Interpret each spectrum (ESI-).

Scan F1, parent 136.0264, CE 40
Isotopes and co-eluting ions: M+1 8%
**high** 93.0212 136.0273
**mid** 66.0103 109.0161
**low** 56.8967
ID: Likely formula C4H3N5O ([M-H]-, ion C4H2N5O-). Confidence 1.00. Eluted at 9.9 min.

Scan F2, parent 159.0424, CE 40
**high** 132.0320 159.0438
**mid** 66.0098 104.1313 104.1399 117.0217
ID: Likely formula C6H4N6 ([M-H]-, ion C6H3N6-). Confidence 0.90. Eluted at 9.7 min.
Ranked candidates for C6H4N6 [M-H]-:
- 4-amino-2H-pyrazolo[3,4-d]pyrimidine-3-carbonitrile, N#Cc1[nH]nc2ncnc(N)c12, p=0.27
- Nc1nc2ncnc3ncn1c32, p=0.14
- c1nc2nc3nc[nH]c3nc2[nH]1, p=0.05
- something else, p=0.54

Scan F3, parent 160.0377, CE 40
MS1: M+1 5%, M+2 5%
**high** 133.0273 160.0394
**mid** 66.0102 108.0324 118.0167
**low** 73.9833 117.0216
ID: Likely formula C5H3N7 ([M-H]-, ion C5H2N7-). Confidence 0.99. Eluted at 9.6 min.
Ranked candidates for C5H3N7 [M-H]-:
- N#CNc1nc(N)nc(C#N)n1 (in silico), p=0.13
- [4-(cyanoamino)-1,3,5-triazin-2-yl]cyanamide, N#CNc1ncnc(NC#N)n1, p=0.06
- N#Cc1nnc2ncnn2c1N, p=0.04
- N#Cc1nc(-n2cnnc2)n[nH]1 (in silico), p=0.03
- something else, p=0.74

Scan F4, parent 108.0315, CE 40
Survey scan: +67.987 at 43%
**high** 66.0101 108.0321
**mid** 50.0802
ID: Ion formula C3H2N5-; adduct and structure open. Possibly formed in the source. Confidence 0.95. Eluted at 9.8 min.

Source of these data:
Acquired on: Thermo Orbitrap Exploris 120
This injection: run type: pooled QC; material: Colon; chromatography: HILIC; Premier ZHILIC column (2.1 × 100 mm, 1.7 μm)
Study: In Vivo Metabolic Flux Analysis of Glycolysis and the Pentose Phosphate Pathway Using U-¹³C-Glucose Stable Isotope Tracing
